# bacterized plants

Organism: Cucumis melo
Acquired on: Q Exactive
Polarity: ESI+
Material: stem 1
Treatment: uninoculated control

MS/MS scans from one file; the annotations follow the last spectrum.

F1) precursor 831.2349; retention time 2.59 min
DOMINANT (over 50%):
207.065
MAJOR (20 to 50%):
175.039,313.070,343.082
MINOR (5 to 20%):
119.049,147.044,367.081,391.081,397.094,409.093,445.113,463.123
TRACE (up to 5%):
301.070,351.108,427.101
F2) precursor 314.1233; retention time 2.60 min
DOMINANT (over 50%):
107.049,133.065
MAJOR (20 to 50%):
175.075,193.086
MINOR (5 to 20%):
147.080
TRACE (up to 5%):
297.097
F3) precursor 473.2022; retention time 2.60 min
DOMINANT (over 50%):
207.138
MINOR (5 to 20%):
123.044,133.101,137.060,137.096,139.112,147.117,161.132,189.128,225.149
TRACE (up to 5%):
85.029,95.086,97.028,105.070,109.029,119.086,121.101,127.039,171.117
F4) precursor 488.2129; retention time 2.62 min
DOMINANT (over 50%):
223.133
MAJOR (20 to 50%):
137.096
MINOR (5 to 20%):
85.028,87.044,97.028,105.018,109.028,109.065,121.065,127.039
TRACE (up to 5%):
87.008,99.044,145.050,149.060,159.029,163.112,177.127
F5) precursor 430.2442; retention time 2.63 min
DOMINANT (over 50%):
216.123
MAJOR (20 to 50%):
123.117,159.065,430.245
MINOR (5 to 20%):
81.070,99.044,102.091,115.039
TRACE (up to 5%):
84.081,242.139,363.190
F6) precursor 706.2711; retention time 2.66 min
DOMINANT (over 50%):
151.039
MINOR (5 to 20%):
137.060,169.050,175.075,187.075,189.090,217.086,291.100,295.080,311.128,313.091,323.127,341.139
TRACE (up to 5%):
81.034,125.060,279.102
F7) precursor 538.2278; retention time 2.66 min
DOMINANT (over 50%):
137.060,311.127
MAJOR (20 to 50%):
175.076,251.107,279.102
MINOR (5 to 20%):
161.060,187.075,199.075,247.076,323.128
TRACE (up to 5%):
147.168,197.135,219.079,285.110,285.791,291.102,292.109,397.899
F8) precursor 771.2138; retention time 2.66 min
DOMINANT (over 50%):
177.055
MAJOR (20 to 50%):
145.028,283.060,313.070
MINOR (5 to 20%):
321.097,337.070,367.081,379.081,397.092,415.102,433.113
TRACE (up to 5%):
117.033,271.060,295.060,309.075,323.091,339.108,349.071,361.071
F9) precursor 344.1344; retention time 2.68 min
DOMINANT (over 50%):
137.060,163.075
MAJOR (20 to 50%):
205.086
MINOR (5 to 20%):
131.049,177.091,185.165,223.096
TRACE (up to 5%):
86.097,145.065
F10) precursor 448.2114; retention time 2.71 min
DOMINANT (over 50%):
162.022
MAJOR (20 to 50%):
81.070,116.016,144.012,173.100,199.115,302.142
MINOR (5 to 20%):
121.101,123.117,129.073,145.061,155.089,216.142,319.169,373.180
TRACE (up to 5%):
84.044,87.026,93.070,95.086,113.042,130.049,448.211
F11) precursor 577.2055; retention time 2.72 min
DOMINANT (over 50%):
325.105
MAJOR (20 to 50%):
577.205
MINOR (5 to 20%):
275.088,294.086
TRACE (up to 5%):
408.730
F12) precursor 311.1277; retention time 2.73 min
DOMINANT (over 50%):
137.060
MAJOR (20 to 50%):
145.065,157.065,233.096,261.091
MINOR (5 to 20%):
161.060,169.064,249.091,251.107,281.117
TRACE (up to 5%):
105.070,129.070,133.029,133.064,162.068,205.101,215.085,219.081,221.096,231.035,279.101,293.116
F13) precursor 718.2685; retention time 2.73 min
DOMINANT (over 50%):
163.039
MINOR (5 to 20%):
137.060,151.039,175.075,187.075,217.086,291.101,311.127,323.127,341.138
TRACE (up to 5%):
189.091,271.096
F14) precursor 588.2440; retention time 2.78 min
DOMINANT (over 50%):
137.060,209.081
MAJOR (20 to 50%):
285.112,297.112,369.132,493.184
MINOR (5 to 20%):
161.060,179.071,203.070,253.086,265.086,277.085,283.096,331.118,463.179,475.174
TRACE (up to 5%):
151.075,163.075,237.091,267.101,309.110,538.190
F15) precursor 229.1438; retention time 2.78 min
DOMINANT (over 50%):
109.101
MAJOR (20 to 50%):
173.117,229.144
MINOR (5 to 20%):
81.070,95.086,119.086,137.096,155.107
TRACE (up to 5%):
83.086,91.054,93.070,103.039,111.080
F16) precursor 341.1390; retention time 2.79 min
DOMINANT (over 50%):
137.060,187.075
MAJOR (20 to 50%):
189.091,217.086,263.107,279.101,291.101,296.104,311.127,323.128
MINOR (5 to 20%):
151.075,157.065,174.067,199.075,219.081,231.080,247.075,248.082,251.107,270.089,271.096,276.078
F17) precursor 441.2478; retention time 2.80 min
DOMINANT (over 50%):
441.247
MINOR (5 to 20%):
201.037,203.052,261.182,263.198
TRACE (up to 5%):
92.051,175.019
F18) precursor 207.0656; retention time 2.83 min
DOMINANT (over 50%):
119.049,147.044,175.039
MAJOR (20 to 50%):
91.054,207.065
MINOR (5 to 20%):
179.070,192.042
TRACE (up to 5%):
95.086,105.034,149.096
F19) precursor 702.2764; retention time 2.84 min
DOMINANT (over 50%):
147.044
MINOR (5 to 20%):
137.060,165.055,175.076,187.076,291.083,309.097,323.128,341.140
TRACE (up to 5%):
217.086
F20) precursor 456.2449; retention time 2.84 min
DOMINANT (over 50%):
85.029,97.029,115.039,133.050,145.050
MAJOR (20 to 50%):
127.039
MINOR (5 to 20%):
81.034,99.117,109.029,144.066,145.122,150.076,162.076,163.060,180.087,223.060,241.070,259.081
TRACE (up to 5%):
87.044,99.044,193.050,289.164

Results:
F1 (831.2349): C39H43O20+; most likely C39H42O20 as [M+H]+. No structure assigned. Likely class: Flavonoids.
Possible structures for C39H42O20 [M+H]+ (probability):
22% 7-O-(6-sinapoylglucosyl)isoscoparin, COc1cc(-c2cc(=O)c3c(O)c(C4OC(CO)C(O)C(O)C4O)c(OC4OC(COC(=O)C=Cc5cc(OC)c(O)c(OC)c5)C(O)C(O)C4O)cc3o2)ccc1O
12% COc1cc(-c2cc(=O)c3c(O)c(C4OC(CO)C(O)C(O)C4OC4OC(COC(=O)C=Cc5cc(OC)c(O)c(OC)c5)C(O)C(O)C4O)c(O)cc3o2)ccc1O (in silico)
66% not listed
F2 (314.1233): Ion formula C14H20NO7+; adduct and structure open.
F3 (473.2022): Ion formula C22H33O11+; adduct and structure open.
F4 (488.2129): C22H34NO11+; most likely C22H30O11 as [M+NH4]+. No structure assigned.
F5 (430.2442): Ion formula C21H36NO8+; adduct and structure open.
F6 (706.2711): C34H44NO15+; most likely C34H40O15 as [M+NH4]+. No structure assigned.
Possible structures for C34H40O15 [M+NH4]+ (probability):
9% COc1cc(C(=O)OCC2OC(Oc3ccc(C4OCC(C(O)c5ccc(O)c(OC)c5)C4CO)cc3OC)C(O)C(O)C2O)ccc1O (in silico)
7% COc1cc(C(=O)OCC2OC(Oc3ccc(C(O)C4COC(c5ccc(O)c(OC)c5)C4CO)cc3OC)C(O)C(O)C2O)ccc1O (in silico)
84% not listed
F7 (538.2278): Formula C26H32O11, ion [M+NH4]+. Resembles Dehydrodiconiferyl alcohol 4-O-beta-D-glucopyranoside (c1(OC)cc(C=CCO)cc2c1OC(c1ccc(OC3OC(CO)C(O)C(O)C3O)c(OC)c1)C2CO) but not peak for peak; possibly an isomer.
F8 (771.2138): Ion formula C37H39O18+; adduct and structure open. Likely class: Flavonoids.
F9 (344.1344): C15H22NO8+; most likely C15H18O8 as [M+NH4]+. No structure assigned.
F10 (448.2114): C19H34N3O7S+; most likely C19H33N3O7S as [M+H]+. No structure assigned. Likely class: Carboxylic acids and derivatives.
Possible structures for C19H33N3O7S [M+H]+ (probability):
43% CCCCCCC(CC=O)SCC(NC(=O)CCC(N)C(=O)O)C(=O)NCC(=O)O
57% not listed
F11 (577.2055): C30H34NaO10+; most likely C30H34O10 as [M+Na]+. No structure assigned.
Possible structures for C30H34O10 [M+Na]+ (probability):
12% COC1=CC2(C=CC1=O)C(CO)C(c1ccc(O)c(OC)c1)OC2C(CO)Oc1ccc(C=CCO)cc1OC
88% not listed
F12 (311.1277): Ion formula C19H19O4+; adduct and structure open.
F13 (718.2685): C35H44NO15+; most likely C35H40O15 as [M+NH4]+. No structure assigned.
Possible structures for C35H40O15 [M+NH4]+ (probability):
6% COc1cc(C2OCC(C(O)c3ccc(OC4OC(COC(=O)C=Cc5ccc(O)c(O)c5)C(O)C(O)C4O)c(OC)c3)C2CO)ccc1O (in silico)
5% COc1cc(C(O)C2COC(c3ccc(O)c(OC)c3)C2COC2OC(COC(=O)C=Cc3ccc(O)c(O)c3)C(O)C(O)C2O)ccc1O (in silico)
3% COc1cc(C(O)C2COC(c3ccc(OC4OC(COC(=O)C=Cc5ccc(O)c(O)c5)C(O)C(O)C4O)c(OC)c3)C2CO)ccc1O (in silico)
86% not listed
F14 (588.2440): C30H38NO11+; most likely C30H34O11 as [M+NH4]+. No structure assigned.
F15 (229.1438): Ion formula C12H21O4+; adduct and structure open.
F16 (341.1390): Ion formula C20H21O5+; adduct and structure open.
F17 (441.2478): C21H38NaO8+; most likely C21H38O8 as [M+Na]+. No structure assigned.
F18 (207.0656): Ion formula C11H11O4+; adduct and structure open.
F19 (702.2764): C35H44NO14+; most likely C35H40O14 as [M+NH4]+. No structure assigned.
F20 (456.2449): C19H38NO11+; most likely C19H34O11 as [M+NH4]+. No structure assigned.
